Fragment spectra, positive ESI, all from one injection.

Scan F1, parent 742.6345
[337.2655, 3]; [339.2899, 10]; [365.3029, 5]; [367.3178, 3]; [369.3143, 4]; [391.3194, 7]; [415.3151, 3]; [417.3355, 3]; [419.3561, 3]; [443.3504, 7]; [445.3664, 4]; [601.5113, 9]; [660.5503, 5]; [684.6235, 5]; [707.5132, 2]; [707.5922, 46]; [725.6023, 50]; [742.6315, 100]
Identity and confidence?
Ion formula probably C47H84NO5+. Observed at 515 s.
Peaks: m/z 742.6315 C47H84NO5+ (precursor); m/z 725.6023 C47H81O5+ (loss of NH3); m/z 707.5922 C47H79O4+ (loss of H2O + NH3); m/z 684.6235 C45H82NO3+ (loss of C2H2O2); m/z 445.3664 C29H49O3+; m/z 443.3504 C29H47O3+; m/z 417.3355 C27H45O3+; m/z 391.3194 C25H43O3+; m/z 369.3143 C26H41O+; m/z 367.3178 C23H43O3+; m/z 365.3029 C23H41O3+; m/z 339.2899 C21H39O3+

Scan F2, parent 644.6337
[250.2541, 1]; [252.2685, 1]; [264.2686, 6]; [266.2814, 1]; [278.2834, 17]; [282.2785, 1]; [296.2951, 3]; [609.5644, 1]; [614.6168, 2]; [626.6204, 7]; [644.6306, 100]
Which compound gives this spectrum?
Ion formula C43H82NO2+; adduct and structure open. Observed at 519 s.
Peaks: m/z 644.6306 C43H82NO2+ (precursor); m/z 626.6204 C43H80NO+ (loss of H2O); m/z 296.2951 C19H38NO+; m/z 282.2785 C18H36NO+; m/z 278.2834 C19H36N+; m/z 264.2686 C18H34N+; m/z 250.2541 C17H32N+

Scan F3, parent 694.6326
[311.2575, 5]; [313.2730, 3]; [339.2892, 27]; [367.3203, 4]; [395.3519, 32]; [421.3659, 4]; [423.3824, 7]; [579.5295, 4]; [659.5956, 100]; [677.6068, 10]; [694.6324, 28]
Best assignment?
Level 3: DG 18:1_22:1 | C43H80O5 | [M+NH4]+. Observed at 535 s.
Peaks: m/z 694.6324 C43H84NO5+ (precursor); m/z 677.6068 C43H81O5+ (loss of NH3); m/z 659.5956 C43H79O4+ (loss of H2O + NH3); m/z 423.3824 C27H51O3+; m/z 395.3519 C25H47O3+; m/z 339.2892 C21H39O3+; m/z 311.2575 C19H35O3+

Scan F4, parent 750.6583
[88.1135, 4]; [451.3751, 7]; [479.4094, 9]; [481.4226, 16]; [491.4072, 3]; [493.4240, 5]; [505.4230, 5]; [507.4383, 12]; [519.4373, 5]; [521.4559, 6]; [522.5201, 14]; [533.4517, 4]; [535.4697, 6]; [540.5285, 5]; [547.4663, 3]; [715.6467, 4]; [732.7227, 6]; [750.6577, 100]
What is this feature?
Ion formula C46H88NO6+; adduct and structure open. Observed at 567 s.
Peaks: m/z 750.6577 C46H88NO6+ (precursor); m/z 715.6467 C46H85NO4+•; m/z 540.5285 C38H68O+•; m/z 535.4697 C34H63O4+; m/z 522.5201 C34H68NO2+; m/z 521.4559 C33H61O4+; m/z 519.4373 C33H59O4+; m/z 507.4383 C32H59O4+; m/z 505.4230 C32H57O4+; m/z 493.4240 C31H57O4+; m/z 491.4072 C31H55O4+; m/z 481.4226 C30H57O4+; m/z 479.4094 C30H55O4+; m/z 451.3751 C28H51O4+

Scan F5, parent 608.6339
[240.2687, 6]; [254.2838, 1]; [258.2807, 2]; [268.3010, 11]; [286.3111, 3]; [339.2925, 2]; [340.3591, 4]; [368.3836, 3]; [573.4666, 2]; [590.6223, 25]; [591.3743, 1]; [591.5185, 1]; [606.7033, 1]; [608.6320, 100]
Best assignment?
Ion C40H82NO2+, likely [M+H]+ of C40H81NO2; structure open. Likely class: Fatty Acyls. Observed at 537 s.
Chance of each structure for C40H81NO2 [M+H]+: 0.30 N-[(2S,3R)-3-hydroxyoctadecan-2-yl]docosanamide, CCCCCCCCCCCCCCCCCCCCCC(=O)NC(C)C(O)CCCCCCCCCCCCCCC; 0.05 CCCCCCCCCCCCCCCCCCCCCC(=O)NC(CO)CCCCCCCCCCCCCCCC (in silico); 0.65 none of these
Peaks: m/z 608.6320 C40H82NO2+ (precursor); m/z 590.6223 C40H80NO+ (loss of H2O); m/z 286.3111 C18H40NO+; m/z 268.3010 C18H38N+; m/z 254.2838 C17H36N+; m/z 240.2687 C16H34N+

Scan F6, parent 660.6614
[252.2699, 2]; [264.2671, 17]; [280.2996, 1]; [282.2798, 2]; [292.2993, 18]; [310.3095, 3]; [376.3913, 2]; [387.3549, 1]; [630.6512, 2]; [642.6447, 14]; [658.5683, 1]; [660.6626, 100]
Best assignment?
Ion formula C44H86NO2+; adduct and structure open. Observed at 558 s.
Peaks: m/z 660.6626 C44H86NO2+ (precursor); m/z 630.6512 C43H84NO+ (loss of CH2O); m/z 376.3913 C26H50N+; m/z 310.3095 C20H40NO+; m/z 292.2993 C20H38N+; m/z 282.2798 C18H36NO+; m/z 280.2996 C19H38N+; m/z 264.2671 C18H34N+

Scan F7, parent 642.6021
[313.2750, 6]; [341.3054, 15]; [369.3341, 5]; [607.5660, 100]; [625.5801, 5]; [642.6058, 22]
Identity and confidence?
Ion formula probably C39H80NO5+. Observed at 533 s.
Peaks: m/z 642.6058 C39H80NO5+ (precursor); m/z 607.5660 C39H75O4+ (loss of H2O + NH3); m/z 369.3341 C23H45O3+; m/z 341.3054 C21H41O3+; m/z 313.2750 C19H37O3+

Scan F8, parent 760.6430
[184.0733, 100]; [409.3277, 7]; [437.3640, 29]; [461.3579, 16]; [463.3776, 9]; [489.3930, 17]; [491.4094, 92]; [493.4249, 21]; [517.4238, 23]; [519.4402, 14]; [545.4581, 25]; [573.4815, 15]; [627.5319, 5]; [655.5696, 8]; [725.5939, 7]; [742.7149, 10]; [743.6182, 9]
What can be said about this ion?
Lipid: TG 44:4 (C47H82O6, [M+NH4]+). Observed at 550 s.
Peaks: m/z 743.6182 C47H83O6+ (loss of NH3); m/z 627.5319 C41H71O4+; m/z 545.4581 C35H61O4+; m/z 519.4402 C33H59O4+; m/z 517.4238 C33H57O4+; m/z 493.4249 C31H57O4+; m/z 491.4094 C31H55O4+; m/z 489.3930 C31H53O4+; m/z 463.3776 C29H51O4+; m/z 437.3640 C27H49O4+

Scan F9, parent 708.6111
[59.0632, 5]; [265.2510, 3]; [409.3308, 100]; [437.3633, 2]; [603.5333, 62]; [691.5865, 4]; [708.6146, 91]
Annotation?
Ion C43H82NO6+, likely [M+NH4]+ of C43H78O6; structure open. Observed at 535 s.
Peaks: m/z 708.6146 C43H82NO6+ (precursor); m/z 603.5333 C39H71O4+; m/z 409.3308 C25H45O4+

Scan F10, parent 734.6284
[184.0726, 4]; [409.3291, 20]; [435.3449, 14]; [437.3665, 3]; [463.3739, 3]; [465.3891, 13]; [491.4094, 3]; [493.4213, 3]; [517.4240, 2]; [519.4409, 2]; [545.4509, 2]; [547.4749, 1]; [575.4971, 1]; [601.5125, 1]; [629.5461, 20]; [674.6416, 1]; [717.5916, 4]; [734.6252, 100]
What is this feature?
Ion formula probably C45H84NO6+. Observed at 543 s.
Peaks: m/z 734.6252 C45H84NO6+ (precursor); m/z 629.5461 C41H73O4+; m/z 519.4409 C33H59O4+; m/z 517.4240 C33H57O4+; m/z 493.4213 C31H57O4+; m/z 491.4094 C31H55O4+; m/z 435.3449 C27H47O4+; m/z 409.3291 C25H45O4+; m/z 184.0726 C9H12O4+•

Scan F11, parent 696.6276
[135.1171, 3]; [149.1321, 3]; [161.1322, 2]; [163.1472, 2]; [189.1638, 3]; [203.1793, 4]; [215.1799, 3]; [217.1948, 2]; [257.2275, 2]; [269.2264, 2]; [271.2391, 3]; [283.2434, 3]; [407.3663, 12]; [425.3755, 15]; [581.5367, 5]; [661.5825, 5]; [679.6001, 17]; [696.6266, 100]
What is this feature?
Ion formula C46H82NO3+; adduct and structure open. Observed at 527 s.
Peaks: m/z 696.6266 C46H82NO3+ (precursor); m/z 679.6001 C46H79O3+ (loss of NH3); m/z 425.3755 C30H49O+; m/z 407.3663 C30H47+; m/z 283.2434 C21H31+; m/z 269.2264 C20H29+; m/z 257.2275 C19H29+; m/z 217.1948 C16H25+; m/z 215.1799 C16H23+; m/z 203.1793 C15H23+; m/z 189.1638 C14H21+; m/z 163.1472 C12H19+; m/z 161.1322 C12H17+; m/z 149.1321 C11H17+; m/z 135.1171 C10H15+

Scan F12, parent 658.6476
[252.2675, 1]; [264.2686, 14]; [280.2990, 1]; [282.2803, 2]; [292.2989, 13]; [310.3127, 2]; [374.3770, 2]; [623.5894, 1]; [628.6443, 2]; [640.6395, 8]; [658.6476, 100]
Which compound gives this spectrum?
Fragments are those of a ceramide. Mass fits Cer 44:2;O2, C44H85NO3, as [M+H-H2O]+. Sum composition; the individual chains are not resolved. Observed at 535 s.
Peaks: m/z 658.6476 C44H84NO2+ (precursor); m/z 640.6395 C44H82NO+ (loss of H2O); m/z 374.3770 C26H48N+; m/z 292.2989 C20H38N+; m/z 282.2803 C18H36NO+; m/z 280.2990 C19H38N+; m/z 264.2686 C18H34N+; m/z 252.2675 C17H34N+

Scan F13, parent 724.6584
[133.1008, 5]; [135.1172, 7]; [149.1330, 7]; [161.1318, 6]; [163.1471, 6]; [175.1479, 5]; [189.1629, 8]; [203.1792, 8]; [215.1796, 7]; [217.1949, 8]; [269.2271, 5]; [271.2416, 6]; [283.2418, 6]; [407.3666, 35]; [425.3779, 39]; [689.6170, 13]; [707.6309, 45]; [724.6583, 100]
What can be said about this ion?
Ion C48H86NO3+, likely [M+NH4]+ of C48H82O3; structure open. Observed at 550 s.
Peaks: m/z 724.6583 C48H86NO3+ (precursor); m/z 707.6309 C48H83O3+ (loss of NH3); m/z 425.3779 C30H49O+; m/z 407.3666 C30H47+; m/z 283.2418 C21H31+; m/z 271.2416 C20H31+; m/z 269.2271 C20H29+; m/z 217.1949 C16H25+; m/z 215.1796 C16H23+; m/z 203.1792 C15H23+; m/z 189.1629 C14H21+; m/z 175.1479 C13H19+; m/z 163.1471 C12H19+; m/z 161.1318 C12H17+; m/z 149.1330 C11H17+; m/z 135.1172 C10H15+; m/z 133.1008 C10H13+

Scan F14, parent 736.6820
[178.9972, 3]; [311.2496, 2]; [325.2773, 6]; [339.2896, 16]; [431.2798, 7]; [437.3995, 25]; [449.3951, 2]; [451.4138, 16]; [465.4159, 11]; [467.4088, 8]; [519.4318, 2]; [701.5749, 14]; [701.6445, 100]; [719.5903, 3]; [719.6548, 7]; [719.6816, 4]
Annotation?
[M+NH4]+ of DG 43:2, C46H86O5 (rule-based lipid annotation). Only the total of carbons and double bonds is known. Observed at 570 s.
Peaks: m/z 719.6548 C46H87O5+ (loss of NH3); m/z 701.6445 C46H85O4+ (loss of H2O + NH3); m/z 467.4088 C29H55O4+; m/z 451.4138 C29H55O3+; m/z 437.3995 C28H53O3+; m/z 339.2896 C21H39O3+

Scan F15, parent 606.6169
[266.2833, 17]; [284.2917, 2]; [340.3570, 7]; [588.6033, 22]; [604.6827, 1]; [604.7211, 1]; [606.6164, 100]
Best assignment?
Ion formula C40H80NO2+; adduct and structure open. Likely class: Sphingolipids. Observed at 516 s.
Peaks: m/z 606.6164 C40H80NO2+ (precursor); m/z 588.6033 C40H78NO+ (loss of H2O); m/z 340.3570 C22H46NO+; m/z 266.2833 C18H36N+

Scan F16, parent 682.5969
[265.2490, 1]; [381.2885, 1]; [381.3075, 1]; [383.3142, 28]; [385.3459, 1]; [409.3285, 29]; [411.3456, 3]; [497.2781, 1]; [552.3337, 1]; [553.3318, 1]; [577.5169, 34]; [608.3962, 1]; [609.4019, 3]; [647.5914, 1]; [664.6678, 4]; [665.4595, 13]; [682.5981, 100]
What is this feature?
Ion C41H80NO6+, likely [M+NH4]+ of C41H76O6; structure open. Likely class: Glycerolipids. Observed at 533 s.
Peaks: m/z 682.5981 C41H80NO6+ (precursor); m/z 577.5169 C37H69O4+; m/z 411.3456 C25H47O4+; m/z 409.3285 C25H45O4+; m/z 383.3142 C23H43O4+

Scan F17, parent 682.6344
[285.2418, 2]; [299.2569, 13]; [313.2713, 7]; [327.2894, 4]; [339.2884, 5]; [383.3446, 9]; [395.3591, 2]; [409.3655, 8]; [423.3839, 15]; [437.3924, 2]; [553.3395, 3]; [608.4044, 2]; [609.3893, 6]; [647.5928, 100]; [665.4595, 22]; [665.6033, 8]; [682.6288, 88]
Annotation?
Ion formula probably C42H84NO5+. Observed at 542 s.
Peaks: m/z 682.6288 C42H84NO5+ (precursor); m/z 665.6033 C42H81O5+ (loss of NH3); m/z 647.5928 C42H79O4+ (loss of H2O + NH3); m/z 423.3839 C27H51O3+; m/z 409.3655 C26H49O3+; m/z 339.2884 C21H39O3+; m/z 327.2894 C20H39O3+; m/z 313.2713 C19H37O3+; m/z 299.2569 C18H35O3+

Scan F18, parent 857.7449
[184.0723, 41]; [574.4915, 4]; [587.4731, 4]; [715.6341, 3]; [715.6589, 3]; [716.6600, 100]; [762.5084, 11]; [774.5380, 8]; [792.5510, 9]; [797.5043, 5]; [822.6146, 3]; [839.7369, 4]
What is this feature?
[M+H]+ of SM 45:1;O2, C50H101N2O6P. Observed at 528 s.
Peaks: m/z 839.7369 C50H100N2O5P+ (loss of H2O); m/z 184.0723 C5H15NO4P+

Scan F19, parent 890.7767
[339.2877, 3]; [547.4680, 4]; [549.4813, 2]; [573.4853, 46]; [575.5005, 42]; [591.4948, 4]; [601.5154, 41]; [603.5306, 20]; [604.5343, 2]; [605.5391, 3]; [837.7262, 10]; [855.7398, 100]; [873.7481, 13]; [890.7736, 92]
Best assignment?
Ion formula probably C55H104NO7+. Observed at 551 s.
Peaks: m/z 890.7736 C55H104NO7+ (precursor); m/z 873.7481 C55H101O7+ (loss of NH3); m/z 855.7398 C55H99O6+ (loss of H2O + NH3); m/z 837.7262 C55H97O5+ (loss of 2 H2O + NH3); m/z 603.5306 C39H71O4+; m/z 601.5154 C39H69O4+; m/z 591.4948 C37H67O5+; m/z 575.5005 C37H67O4+; m/z 573.4853 C37H65O4+

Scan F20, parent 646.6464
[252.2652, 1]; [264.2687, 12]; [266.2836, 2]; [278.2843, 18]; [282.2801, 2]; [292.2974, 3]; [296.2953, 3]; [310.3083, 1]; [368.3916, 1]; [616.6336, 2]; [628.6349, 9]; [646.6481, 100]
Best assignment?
Ion formula C43H84NO2+; adduct and structure open. Observed at 545 s.
Peaks: m/z 646.6481 C43H84NO2+ (precursor); m/z 628.6349 C43H82NO+ (loss of H2O); m/z 296.2953 C19H38NO+; m/z 282.2801 C18H36NO+; m/z 278.2843 C19H36N+; m/z 266.2836 C18H36N+; m/z 264.2687 C18H34N+

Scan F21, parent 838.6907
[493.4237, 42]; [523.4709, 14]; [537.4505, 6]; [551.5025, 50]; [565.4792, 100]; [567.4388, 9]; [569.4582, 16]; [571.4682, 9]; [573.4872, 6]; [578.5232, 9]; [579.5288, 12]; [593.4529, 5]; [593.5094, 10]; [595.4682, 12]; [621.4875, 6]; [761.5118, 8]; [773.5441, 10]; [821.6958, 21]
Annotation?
Level 3: TG 50:7 | C53H88O6 | [M+NH4]+. Sum composition; the individual chains are not resolved. Observed at 571 s.
Peaks: m/z 621.4875 C41H65O4+; m/z 595.4682 C39H63O4+; m/z 593.5094 C37H69O5+; m/z 593.4529 C39H61O4+; m/z 573.4872 C37H65O4+; m/z 571.4682 C37H63O4+; m/z 569.4582 C37H61O4+; m/z 567.4388 C37H59O4+; m/z 565.4792 C35H65O5+; m/z 551.5025 C35H67O4+; m/z 537.4505 C33H61O5+; m/z 523.4709 C33H63O4+; m/z 493.4237 C31H57O4+

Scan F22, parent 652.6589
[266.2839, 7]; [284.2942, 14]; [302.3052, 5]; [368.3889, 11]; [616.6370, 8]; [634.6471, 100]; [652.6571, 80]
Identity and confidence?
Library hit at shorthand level: Cer 42:0;O2 | C42H85NO3 | [M+H]+. Only the total of carbons and double bonds is known. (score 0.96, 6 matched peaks). Observed at 542 s.
Peaks: m/z 652.6571 C42H86NO3+ (precursor); m/z 634.6471 C42H84NO2+ (loss of H2O); m/z 616.6370 C42H82NO+ (loss of 2 H2O); m/z 368.3889 C24H50NO+; m/z 302.3052 C18H40NO2+; m/z 284.2942 C18H38NO+; m/z 266.2839 C18H36N+

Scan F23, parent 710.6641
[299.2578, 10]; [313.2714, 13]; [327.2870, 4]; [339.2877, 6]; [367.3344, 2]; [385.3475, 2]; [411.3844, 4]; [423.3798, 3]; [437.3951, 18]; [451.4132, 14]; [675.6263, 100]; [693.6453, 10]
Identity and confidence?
Ion formula C44H88NO5+; adduct and structure open. Observed at 565 s.
Peaks: m/z 675.6263 C44H83O4+ (loss of H2O + NH3); m/z 451.4132 C29H55O3+; m/z 339.2877 C21H39O3+; m/z 313.2714 C19H37O3+; m/z 299.2578 C18H35O3+

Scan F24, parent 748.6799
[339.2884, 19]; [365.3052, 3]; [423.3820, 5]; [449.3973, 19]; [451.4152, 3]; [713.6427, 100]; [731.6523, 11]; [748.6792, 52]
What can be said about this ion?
Ion C47H90NO5+, likely [M+NH4]+ of C47H86O5; structure open. Likely class: Glycerolipids. Observed at 562 s.
Peaks: m/z 748.6792 C47H90NO5+ (precursor); m/z 731.6523 C47H87O5+ (loss of NH3); m/z 713.6427 C47H85O4+ (loss of H2O + NH3); m/z 449.3973 C29H53O3+; m/z 423.3820 C27H51O3+; m/z 339.2884 C21H39O3+

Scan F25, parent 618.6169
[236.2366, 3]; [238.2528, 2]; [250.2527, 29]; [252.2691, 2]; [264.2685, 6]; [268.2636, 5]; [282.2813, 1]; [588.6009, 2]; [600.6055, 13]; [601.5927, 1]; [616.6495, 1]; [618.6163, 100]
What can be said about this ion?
Ion formula C41H80NO2+; adduct and structure open. Observed at 524 s.
Peaks: m/z 618.6163 C41H80NO2+ (precursor); m/z 600.6055 C41H78NO+ (loss of H2O); m/z 268.2636 C17H34NO+; m/z 264.2685 C18H34N+; m/z 252.2691 C17H34N+; m/z 250.2527 C17H32N+; m/z 238.2528 C16H32N+; m/z 236.2366 C16H30N+

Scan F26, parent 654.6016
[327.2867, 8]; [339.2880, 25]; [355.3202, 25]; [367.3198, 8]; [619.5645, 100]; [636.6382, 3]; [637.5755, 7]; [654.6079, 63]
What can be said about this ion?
Lipid: DG 18:1_19:0 (C40H76O5, [M+NH4]+). Observed at 517 s.
Peaks: m/z 654.6079 C40H80NO5+ (precursor); m/z 637.5755 C40H77O5+ (loss of NH3); m/z 619.5645 C40H75O4+ (loss of H2O + NH3); m/z 367.3198 C23H43O3+; m/z 355.3202 C22H43O3+; m/z 339.2880 C21H39O3+; m/z 327.2867 C20H39O3+

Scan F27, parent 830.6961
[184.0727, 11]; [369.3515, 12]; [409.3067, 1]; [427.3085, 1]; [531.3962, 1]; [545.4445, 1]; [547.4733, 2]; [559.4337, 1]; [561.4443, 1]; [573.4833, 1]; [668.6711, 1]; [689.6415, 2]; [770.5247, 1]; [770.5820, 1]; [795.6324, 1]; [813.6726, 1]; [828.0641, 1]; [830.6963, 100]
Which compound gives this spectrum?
ether phosphatidylcholine; PC O-40:1; C48H96NO7P; [M+H]+. Observed at 515 s.
Peaks: m/z 830.6963 C48H97NO7P+ (precursor); m/z 813.6726 C48H94O7P+ (loss of NH3); m/z 689.6415 C45H85O4+; m/z 668.6711 C46H86NO+; m/z 409.3067 C21H46O5P+; m/z 369.3515 C27H45+; m/z 184.0727 C5H15NO4P+

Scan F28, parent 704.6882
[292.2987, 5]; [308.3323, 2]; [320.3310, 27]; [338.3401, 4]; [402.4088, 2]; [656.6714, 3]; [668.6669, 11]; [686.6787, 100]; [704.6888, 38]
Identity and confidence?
Ion C46H90NO3+, likely [M+H]+ of C46H89NO3; structure open. Observed at 555 s.
Peaks: m/z 704.6888 C46H90NO3+ (precursor); m/z 686.6787 C46H88NO2+ (loss of H2O); m/z 668.6669 C46H86NO+ (loss of 2 H2O); m/z 338.3401 C22H44NO+; m/z 320.3310 C22H42N+; m/z 292.2987 C20H38N+

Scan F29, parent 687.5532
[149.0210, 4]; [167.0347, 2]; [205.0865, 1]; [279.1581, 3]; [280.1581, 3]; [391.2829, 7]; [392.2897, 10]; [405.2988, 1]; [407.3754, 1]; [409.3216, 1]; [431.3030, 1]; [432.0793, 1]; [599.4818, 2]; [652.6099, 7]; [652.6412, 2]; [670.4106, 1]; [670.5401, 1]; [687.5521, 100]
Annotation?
Ion formula probably C41H76NaO6+. Observed at 533 s.
Peaks: m/z 687.5521 C41H76NaO6+ (precursor); m/z 279.1581 C16H23O4+; m/z 205.0865 C12H13O3+; m/z 167.0347 C8H7O4+; m/z 149.0210 C6H6NaO3+

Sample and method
Organism or sample type: Homo sapiens
Method: positive mode QTOF lipidomics
Time: 24 h
Treatment: oleic acid 200 uM
Material: cultured hepatoma cells
Strain: HuH-7 Lok
Medium: delipidated serum DMEM
Genotype: GCKR P446L overexpression
Study: Metabolomics Workbench ST000678 - GNPS - Functional genomics study on Non Alcoholic fatty liver disease (NAFLD)
Keywords: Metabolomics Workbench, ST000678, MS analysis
